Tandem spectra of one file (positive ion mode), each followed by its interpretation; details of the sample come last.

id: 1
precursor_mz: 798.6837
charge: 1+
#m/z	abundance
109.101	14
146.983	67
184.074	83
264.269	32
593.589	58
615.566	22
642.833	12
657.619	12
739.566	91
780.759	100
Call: Level 3: HexCer 18:1;O2/23:0 | C47H91NO8 | [M+H]+. RT = 24.2 min.
Fragment ions: m/z 109.101 C8H13+ | m/z 264.269 C18H34N+ | m/z 593.589 C39H77O3+ | m/z 657.619 C44H81O3+

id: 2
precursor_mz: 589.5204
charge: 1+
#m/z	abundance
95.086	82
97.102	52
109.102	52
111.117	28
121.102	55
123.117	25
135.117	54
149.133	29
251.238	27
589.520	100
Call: Likely formula C38H70O5 ([M+H-H2O]+, ion C38H69O4+). Confidence 0.94. RT = 25.2 min.
Fragment ions: m/z 95.086 C7H11+ | m/z 97.102 C7H13+ | m/z 109.102 C8H13+ | m/z 111.117 C8H15+ | m/z 121.102 C9H13+ | m/z 123.117 C9H15+ | m/z 135.117 C10H15+ | m/z 149.133 C11H17+ | m/z 251.238 C17H31O+ | m/z 589.520 precursor

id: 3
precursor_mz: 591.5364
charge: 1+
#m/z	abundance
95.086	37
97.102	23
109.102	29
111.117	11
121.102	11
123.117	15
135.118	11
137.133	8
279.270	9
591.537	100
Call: Likely formula C38H72O5 ([M+H-H2O]+, ion C38H71O4+). Confidence 0.94. RT = 24.0 min.
Fragment ions: m/z 95.086 C7H11+ | m/z 97.102 C7H13+ | m/z 109.102 C8H13+ | m/z 111.117 C8H15+ | m/z 121.102 C9H13+ | m/z 123.117 C9H15+ | m/z 135.118 C10H15+ | m/z 137.133 C10H17+ | m/z 279.270 C19H35O+ | m/z 591.537 precursor

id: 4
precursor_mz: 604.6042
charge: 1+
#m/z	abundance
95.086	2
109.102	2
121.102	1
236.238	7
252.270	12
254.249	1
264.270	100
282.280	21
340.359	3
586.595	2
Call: ceramide; Cer 18:1;O2/22:0; C40H79NO3; [M+H-H2O]+. Double-bond positions are not determined. RT = 23.8 min.
Fragment ions: m/z 236.238 C16H30N+ | m/z 252.270 C17H34N+ | m/z 264.270 C18H34N+ | m/z 282.280 C18H36NO+

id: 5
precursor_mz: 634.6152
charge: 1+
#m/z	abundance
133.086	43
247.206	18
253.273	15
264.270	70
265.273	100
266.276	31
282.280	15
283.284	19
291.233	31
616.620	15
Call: Head-group and chain ions give ceramide: Cer 18:1;O2/23:1, C41H79NO3, [M+H]+. RT = 24.2 min.
Fragment ions: m/z 247.206 C17H27O+ | m/z 264.270 C18H34N+ | m/z 282.280 C18H36NO+ | m/z 291.233 C19H31O2+

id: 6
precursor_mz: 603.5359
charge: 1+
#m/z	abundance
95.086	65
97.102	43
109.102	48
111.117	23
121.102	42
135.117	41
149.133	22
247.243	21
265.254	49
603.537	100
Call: Likely formula C39H72O5 ([M+H-H2O]+, ion C39H71O4+). Likely class: Glycerolipids. Confidence 0.96. RT = 25.8 min.
Fragment ions: m/z 95.086 C7H11+ | m/z 97.102 C7H13+ | m/z 109.102 C8H13+ | m/z 111.117 C8H15+ | m/z 121.102 C9H13+ | m/z 135.117 C10H15+ | m/z 149.133 C11H17+ | m/z 247.243 C18H31+ | m/z 265.254 C18H33O+ | m/z 603.537 precursor

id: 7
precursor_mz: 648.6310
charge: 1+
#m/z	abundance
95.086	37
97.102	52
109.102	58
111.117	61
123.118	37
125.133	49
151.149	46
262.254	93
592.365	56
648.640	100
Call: Likely formula C42H81NO3 ([M+H]+, ion C42H82NO3+). Confidence 0.90. RT = 24.8 min.
Fragment ions: m/z 95.086 C7H11+ | m/z 97.102 C7H13+ | m/z 109.102 C8H13+ | m/z 111.117 C8H15+ | m/z 123.118 C9H15+ | m/z 125.133 C9H17+ | m/z 151.149 C11H19+ | m/z 262.254 C18H32N+

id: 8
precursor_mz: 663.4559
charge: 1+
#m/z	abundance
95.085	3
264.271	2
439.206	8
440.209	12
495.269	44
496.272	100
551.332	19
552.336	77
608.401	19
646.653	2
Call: Tentative: Tris(2,4-di-tert-butylphenyl)phosphate (C42H63O4P, [M+H]+), CC(C)(C)c1ccc(OP(=O)(Oc2ccc(C(C)(C)C)cc2C(C)(C)C)Oc2ccc(C(C)(C)C)cc2C(C)(C)C)c(C(C)(C)C)c1, or a close isomer. RT = 25.5 min.
Fragment ions: m/z 439.206 C26H32O4P+ | m/z 495.269 C30H40O4P+ | m/z 496.272 C30H41O4P+• | m/z 551.332 C34H48O4P+ | m/z 552.336 C34H49O4P+• | m/z 608.401 C38H57O4P+•

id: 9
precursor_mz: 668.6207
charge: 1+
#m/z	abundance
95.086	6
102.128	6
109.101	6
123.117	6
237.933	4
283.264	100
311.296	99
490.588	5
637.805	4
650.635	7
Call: Ion formula probably C41H82NO5+. RT = 25.2 min.
Fragment ions: m/z 95.086 C7H11+ | m/z 109.101 C8H13+ | m/z 123.117 C9H15+ | m/z 283.264 C18H35O2+ | m/z 311.296 C20H39O2+

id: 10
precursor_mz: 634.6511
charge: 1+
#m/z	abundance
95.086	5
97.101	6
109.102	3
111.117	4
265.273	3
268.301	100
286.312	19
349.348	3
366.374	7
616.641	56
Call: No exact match. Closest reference: Cer 42:1;O2 ([M+H]+ 650.6446), shifted by -15.9949 (-O). 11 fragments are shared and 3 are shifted. So [M+H]+ of C42H83NO2. Suggests one oxygen fewer (a deoxy form). Treat the relationship as a lead only. RT = 25.3 min.
Fragment ions: m/z 95.086 C7H11+ | m/z 97.101 C7H13+ | m/z 109.102 C8H13+ | m/z 111.117 C8H15+ | m/z 268.301 C18H38N+ | m/z 286.312 C18H40NO+ | m/z 349.348 C24H45O+ | m/z 366.374 C24H48NO+ | m/z 616.641 C42H82NO+ (H2O lost)

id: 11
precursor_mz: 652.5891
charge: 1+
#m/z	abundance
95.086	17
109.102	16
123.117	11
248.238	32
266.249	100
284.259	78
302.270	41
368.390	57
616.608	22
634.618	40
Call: Ion formula C40H78NO5+; adduct and structure open. Confidence 0.96. RT = 24.0 min.
Fragment ions: m/z 95.086 C7H11+ | m/z 109.102 C8H13+ | m/z 123.117 C9H15+ | m/z 248.238 C17H30N+ | m/z 266.249 C17H32NO+ | m/z 284.259 C17H34NO2+ | m/z 302.270 C17H36NO3+ | m/z 368.390 C24H50NO+

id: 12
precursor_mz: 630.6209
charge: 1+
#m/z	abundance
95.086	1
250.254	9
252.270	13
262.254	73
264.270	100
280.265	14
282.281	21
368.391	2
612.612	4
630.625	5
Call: [M+H-H2O]+ of Cer 42:2;O2, C42H81NO3 (rule-based lipid annotation). RT = 24.7 min.
Fragment ions: m/z 250.254 C17H32N+ | m/z 252.270 C17H34N+ | m/z 262.254 C18H32N+ | m/z 264.270 C18H34N+ | m/z 280.265 C18H34NO+ | m/z 282.281 C18H36NO+ | m/z 630.625 precursor

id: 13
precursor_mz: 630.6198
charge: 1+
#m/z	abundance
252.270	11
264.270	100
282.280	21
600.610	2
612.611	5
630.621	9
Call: Level 3: Cer 18:1;O2/24:1 | C42H81NO3 | [M+H-H2O]+. RT = 24.6 min.
Fragment ions: m/z 252.270 C17H34N+ | m/z 264.270 C18H34N+ | m/z 282.280 C18H36NO+ | m/z 612.611 C42H78NO+ (H2O lost) | m/z 630.621 precursor

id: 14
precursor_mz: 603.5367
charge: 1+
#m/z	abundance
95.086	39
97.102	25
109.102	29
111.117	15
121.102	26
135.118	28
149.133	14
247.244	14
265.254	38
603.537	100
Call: Likely formula C39H72O5 ([M+H-H2O]+, ion C39H71O4+). Confidence 0.96. RT = 25.6 min.
Fragment ions: m/z 95.086 C7H11+ | m/z 97.102 C7H13+ | m/z 109.102 C8H13+ | m/z 111.117 C8H15+ | m/z 121.102 C9H13+ | m/z 135.118 C10H15+ | m/z 149.133 C11H17+ | m/z 247.244 C18H31+ | m/z 265.254 C18H33O+ | m/z 603.537 precursor

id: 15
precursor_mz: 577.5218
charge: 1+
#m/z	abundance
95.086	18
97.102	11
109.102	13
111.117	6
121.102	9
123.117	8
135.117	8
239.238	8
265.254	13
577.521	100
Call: Ion formula C37H69O4+; adduct and structure open. Confidence 1.00. RT = 25.5 min.
Fragment ions: m/z 95.086 C7H11+ | m/z 97.102 C7H13+ | m/z 109.102 C8H13+ | m/z 111.117 C8H15+ | m/z 121.102 C9H13+ | m/z 123.117 C9H15+ | m/z 135.117 C10H15+ | m/z 239.238 C16H31O+ | m/z 265.254 C18H33O+ | m/z 577.521 precursor

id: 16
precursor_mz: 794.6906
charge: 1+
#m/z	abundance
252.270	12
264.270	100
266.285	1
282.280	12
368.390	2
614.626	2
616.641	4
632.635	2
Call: Likely formula C48H93NO8 ([M+H-H2O]+, ion C48H92NO7+). Likely class: Sphingolipids. Confidence 0.99. RT = 24.7 min.
Fragment ions: m/z 252.270 C17H34N+ | m/z 264.270 C18H34N+ | m/z 282.280 C18H36NO+ | m/z 616.641 C42H82NO+

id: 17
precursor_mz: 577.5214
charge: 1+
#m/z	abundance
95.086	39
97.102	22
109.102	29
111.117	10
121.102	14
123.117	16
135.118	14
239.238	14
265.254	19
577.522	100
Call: Ion formula C37H69O4+; adduct and structure open. Confidence 1.00. RT = 25.9 min.
Fragment ions: m/z 95.086 C7H11+ | m/z 97.102 C7H13+ | m/z 109.102 C8H13+ | m/z 111.117 C8H15+ | m/z 121.102 C9H13+ | m/z 123.117 C9H15+ | m/z 135.118 C10H15+ | m/z 239.238 C16H31O+ | m/z 265.254 C18H33O+ | m/z 577.522 precursor

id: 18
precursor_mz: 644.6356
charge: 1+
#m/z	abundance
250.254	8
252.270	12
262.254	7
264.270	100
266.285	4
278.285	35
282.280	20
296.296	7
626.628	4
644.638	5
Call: Lipid: Cer 43:2;O2 (C43H83NO3, [M+H-H2O]+). RT = 25.0 min.
Fragment ions: m/z 250.254 C17H32N+ | m/z 252.270 C17H34N+ | m/z 262.254 C18H32N+ | m/z 264.270 C18H34N+ | m/z 278.285 C19H36N+ | m/z 282.280 C18H36NO+ | m/z 296.296 C19H38NO+ | m/z 644.638 precursor

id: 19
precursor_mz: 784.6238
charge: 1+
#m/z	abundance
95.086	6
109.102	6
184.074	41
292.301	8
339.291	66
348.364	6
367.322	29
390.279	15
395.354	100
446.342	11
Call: Lipid PE O-40:3 (C45H86NO7P, [M+H]+); chains and positions are not fixed. Confidence 0.99. RT = 24.1 min.
Fragment ions: m/z 95.086 C7H11+ | m/z 109.102 C8H13+ | m/z 184.074 C5H15NO4P+ | m/z 292.301 C20H38N+ | m/z 339.291 C21H39O3+ | m/z 348.364 C24H46N+ | m/z 367.322 C23H43O3+ | m/z 395.354 C25H47O3+ | m/z 446.342 C24H49NO4P+

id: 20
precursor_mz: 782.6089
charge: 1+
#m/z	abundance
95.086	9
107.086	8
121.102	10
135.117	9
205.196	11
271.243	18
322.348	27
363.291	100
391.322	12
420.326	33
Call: Ion formula C45H85NO7P+; adduct and structure open. Confidence 0.99. RT = 24.0 min.
Fragment ions: m/z 95.086 C7H11+ | m/z 107.086 C8H11+ | m/z 121.102 C9H13+ | m/z 135.117 C10H15+ | m/z 205.196 C15H25+ | m/z 271.243 C20H31+ | m/z 322.348 C22H44N+ | m/z 363.291 C23H39O3+ | m/z 391.322 C25H43O3+

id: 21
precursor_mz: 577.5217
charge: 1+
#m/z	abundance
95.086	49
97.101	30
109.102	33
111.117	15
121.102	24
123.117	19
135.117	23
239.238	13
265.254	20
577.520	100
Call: Ion formula C37H69O4+; adduct and structure open. Confidence 1.00. RT = 25.4 min.
Fragment ions: m/z 95.086 C7H11+ | m/z 97.101 C7H13+ | m/z 109.102 C8H13+ | m/z 111.117 C8H15+ | m/z 121.102 C9H13+ | m/z 123.117 C9H15+ | m/z 135.117 C10H15+ | m/z 239.238 C16H31O+ | m/z 265.254 C18H33O+ | m/z 577.520 precursor

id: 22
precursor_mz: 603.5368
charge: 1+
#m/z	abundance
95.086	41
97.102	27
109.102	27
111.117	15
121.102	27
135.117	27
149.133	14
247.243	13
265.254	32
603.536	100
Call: Likely formula C39H72O5 ([M+H-H2O]+, ion C39H71O4+). Confidence 0.96. RT = 25.1 min.
Fragment ions: m/z 95.086 C7H11+ | m/z 97.102 C7H13+ | m/z 109.102 C8H13+ | m/z 111.117 C8H15+ | m/z 121.102 C9H13+ | m/z 135.117 C10H15+ | m/z 149.133 C11H17+ | m/z 247.243 C18H31+ | m/z 265.254 C18H33O+ | m/z 603.536 precursor

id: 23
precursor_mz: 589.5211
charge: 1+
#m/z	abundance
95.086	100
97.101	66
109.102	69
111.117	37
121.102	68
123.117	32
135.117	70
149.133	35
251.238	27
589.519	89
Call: Likely formula C38H70O5 ([M+H-H2O]+, ion C38H69O4+). Likely class: Glycerolipids. Confidence 0.94. RT = 25.6 min.
Fragment ions: m/z 95.086 C7H11+ | m/z 97.101 C7H13+ | m/z 109.102 C8H13+ | m/z 111.117 C8H15+ | m/z 121.102 C9H13+ | m/z 123.117 C9H15+ | m/z 135.117 C10H15+ | m/z 149.133 C11H17+ | m/z 251.238 C17H31O+ | m/z 589.519 precursor

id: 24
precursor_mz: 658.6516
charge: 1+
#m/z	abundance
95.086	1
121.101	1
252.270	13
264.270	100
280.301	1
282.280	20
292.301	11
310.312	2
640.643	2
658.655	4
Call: Lipid: Cer 18:1;O2/26:1 (C44H85NO3, [M+H-H2O]+). RT = 25.4 min.
Fragment ions: m/z 252.270 C17H34N+ | m/z 264.270 C18H34N+ | m/z 282.280 C18H36NO+ | m/z 292.301 C20H38N+ | m/z 658.655 precursor

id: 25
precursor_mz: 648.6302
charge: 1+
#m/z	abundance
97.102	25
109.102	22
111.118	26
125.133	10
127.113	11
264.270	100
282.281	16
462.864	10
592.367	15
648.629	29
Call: Head-group and chain ions give ceramide: Cer 18:1;O2/24:1, C42H81NO3, [M+H]+. RT = 24.6 min.
Fragment ions: m/z 97.102 C7H13+ | m/z 109.102 C8H13+ | m/z 111.118 C8H15+ | m/z 125.133 C9H17+ | m/z 127.113 C8H15O+ | m/z 264.270 C18H34N+ | m/z 282.281 C18H36NO+ | m/z 648.629 precursor

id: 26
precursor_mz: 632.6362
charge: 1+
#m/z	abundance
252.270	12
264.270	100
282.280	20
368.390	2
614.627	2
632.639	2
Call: ceramide; Cer 18:1;O2/24:0; C42H83NO3; [M+H-H2O]+. RT = 25.6 min.
Fragment ions: m/z 252.270 C17H34N+ | m/z 264.270 C18H34N+ | m/z 282.280 C18H36NO+ | m/z 632.639 precursor

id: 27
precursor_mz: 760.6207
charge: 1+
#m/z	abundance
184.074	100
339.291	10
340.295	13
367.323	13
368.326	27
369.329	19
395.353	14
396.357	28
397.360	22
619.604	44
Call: Ion formula C43H87NO7P+; adduct and structure open. Likely class: Glycerophospholipids. Confidence 0.98. RT = 24.3 min.
Fragment ions: m/z 184.074 C5H15NO4P+ | m/z 339.291 C21H39O3+ | m/z 367.323 C23H43O3+ | m/z 395.353 C25H47O3+ | m/z 619.604 C41H79O3+

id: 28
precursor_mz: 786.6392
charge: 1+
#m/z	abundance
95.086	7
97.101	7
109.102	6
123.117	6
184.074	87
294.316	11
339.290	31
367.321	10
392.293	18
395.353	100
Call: Ion formula C45H89NO7P+; adduct and structure open. Likely class: Glycerophospholipids. Confidence 1.00. RT = 25.1 min.
Fragment ions: m/z 95.086 C7H11+ | m/z 97.101 C7H13+ | m/z 109.102 C8H13+ | m/z 123.117 C9H15+ | m/z 184.074 C5H15NO4P+ | m/z 294.316 C20H40N+ | m/z 339.290 C21H39O3+ | m/z 367.321 C23H43O3+ | m/z 392.293 C20H43NO4P+ | m/z 395.353 C25H47O3+

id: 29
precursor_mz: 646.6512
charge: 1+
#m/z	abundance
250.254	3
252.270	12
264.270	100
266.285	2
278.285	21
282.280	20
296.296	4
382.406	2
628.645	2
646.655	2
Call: ceramide; Cer 18:1;O2/25:0; C43H85NO3; [M+H-H2O]+. RT = 25.8 min.
Fragment ions: m/z 252.270 C17H34N+ | m/z 264.270 C18H34N+ | m/z 278.285 C19H36N+ | m/z 282.280 C18H36NO+ | m/z 646.655 precursor

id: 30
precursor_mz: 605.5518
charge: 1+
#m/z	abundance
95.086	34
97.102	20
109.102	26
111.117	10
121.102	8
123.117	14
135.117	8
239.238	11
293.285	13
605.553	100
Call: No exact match. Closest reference: DG 34:1 ([M+H-H2O]+ 577.5190), shifted by +28.0313 (+C2H4). 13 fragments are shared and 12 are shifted. That gives C39H73O4+. Treat the relationship as a lead only. RT = 24.4 min.
Fragment ions: m/z 95.086 C7H11+ | m/z 97.102 C7H13+ | m/z 109.102 C8H13+ | m/z 111.117 C8H15+ | m/z 121.102 C9H13+ | m/z 123.117 C9H15+ | m/z 135.117 C10H15+ | m/z 239.238 C16H31O+ | m/z 293.285 C20H37O+ | m/z 605.553 precursor

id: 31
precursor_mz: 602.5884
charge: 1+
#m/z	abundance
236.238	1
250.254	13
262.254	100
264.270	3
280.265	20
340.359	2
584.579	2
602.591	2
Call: Ion formula C40H76NO2+; adduct and structure open. Likely class: Fatty Acyls. Confidence 1.00. RT = 23.9 min.
Fragment ions: m/z 250.254 C17H32N+ | m/z 262.254 C18H32N+ | m/z 280.265 C18H34NO+ | m/z 602.591 precursor

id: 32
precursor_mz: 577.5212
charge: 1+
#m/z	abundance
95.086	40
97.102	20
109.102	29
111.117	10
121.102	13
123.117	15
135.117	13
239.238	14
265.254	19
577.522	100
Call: Ion formula C37H69O4+; adduct and structure open. Confidence 1.00. RT = 25.7 min.
Fragment ions: m/z 95.086 C7H11+ | m/z 97.102 C7H13+ | m/z 109.102 C8H13+ | m/z 111.117 C8H15+ | m/z 121.102 C9H13+ | m/z 123.117 C9H15+ | m/z 135.117 C10H15+ | m/z 239.238 C16H31O+ | m/z 265.254 C18H33O+ | m/z 577.522 precursor

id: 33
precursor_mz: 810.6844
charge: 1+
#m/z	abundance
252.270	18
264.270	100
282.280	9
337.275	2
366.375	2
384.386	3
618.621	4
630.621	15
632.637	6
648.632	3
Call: Lipid: HexCer 18:1;O2/24:1 (C48H91NO8, [M+H]+). RT = 24.4 min.
Fragment ions: m/z 252.270 C17H34N+ | m/z 264.270 C18H34N+ | m/z 282.280 C18H36NO+ | m/z 630.621 C42H80NO2+ | m/z 632.637 C42H82NO2+

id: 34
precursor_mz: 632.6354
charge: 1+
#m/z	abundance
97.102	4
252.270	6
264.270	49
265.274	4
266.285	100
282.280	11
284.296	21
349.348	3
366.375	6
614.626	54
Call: ceramide; Cer 18:1;O2/24:0; C42H83NO3; [M+H-H2O]+. RT = 24.6 min.
Fragment ions: m/z 252.270 C17H34N+ | m/z 264.270 C18H34N+ | m/z 266.285 C18H36N+ | m/z 282.280 C18H36NO+ | m/z 284.296 C18H38NO+ | m/z 366.375 C24H48NO+ | m/z 614.626 C42H80NO+ (H2O lost)

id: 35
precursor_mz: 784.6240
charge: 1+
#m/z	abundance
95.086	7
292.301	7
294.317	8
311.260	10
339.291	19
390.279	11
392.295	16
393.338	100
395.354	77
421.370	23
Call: Ion formula C45H87NO7P+; adduct and structure open. Confidence 1.00. RT = 24.3 min.
Fragment ions: m/z 95.086 C7H11+ | m/z 292.301 C20H38N+ | m/z 294.317 C20H40N+ | m/z 311.260 C19H35O3+ | m/z 339.291 C21H39O3+ | m/z 393.338 C25H45O3+ | m/z 395.354 C25H47O3+ | m/z 421.370 C27H49O3+

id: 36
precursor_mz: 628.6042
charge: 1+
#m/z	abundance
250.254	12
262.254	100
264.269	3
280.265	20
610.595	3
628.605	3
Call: Ion formula C42H78NO2+; adduct and structure open. Confidence 1.00. RT = 23.8 min.
Fragment ions: m/z 250.254 C17H32N+ | m/z 262.254 C18H32N+ | m/z 280.265 C18H34NO+ | m/z 628.605 precursor

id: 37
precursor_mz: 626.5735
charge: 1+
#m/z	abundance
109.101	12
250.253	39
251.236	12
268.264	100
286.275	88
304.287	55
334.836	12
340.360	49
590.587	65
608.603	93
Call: Lipid Cer 38:1;O4 (C38H75NO5, [M+H]+); chains and positions are not fixed. Confidence 0.90. RT = 23.8 min.
Fragment ions: m/z 109.101 C8H13+ | m/z 250.253 C17H32N+ | m/z 251.236 C17H31O+ | m/z 268.264 C17H34NO+ | m/z 286.275 C17H36NO2+ | m/z 304.287 C17H38NO3+ | m/z 340.360 C22H46NO+

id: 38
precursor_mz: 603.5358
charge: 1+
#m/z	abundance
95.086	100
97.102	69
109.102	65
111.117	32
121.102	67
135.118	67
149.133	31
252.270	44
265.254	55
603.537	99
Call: Likely formula C39H72O5 ([M+H-H2O]+, ion C39H71O4+). Likely class: Glycerolipids. Confidence 0.96. RT = 25.5 min.
Fragment ions: m/z 95.086 C7H11+ | m/z 97.102 C7H13+ | m/z 109.102 C8H13+ | m/z 111.117 C8H15+ | m/z 121.102 C9H13+ | m/z 135.118 C10H15+ | m/z 149.133 C11H17+ | m/z 265.254 C18H33O+ | m/z 603.537 precursor

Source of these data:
Species: Homo sapiens
Acquired on: LTQ Orbitrap Velos
Preparation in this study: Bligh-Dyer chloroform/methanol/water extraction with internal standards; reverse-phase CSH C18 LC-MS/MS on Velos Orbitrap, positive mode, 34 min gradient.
This injection: strain: HEK293T-ACE2; treatment: mock infection; time: 24 h; material: cells
Data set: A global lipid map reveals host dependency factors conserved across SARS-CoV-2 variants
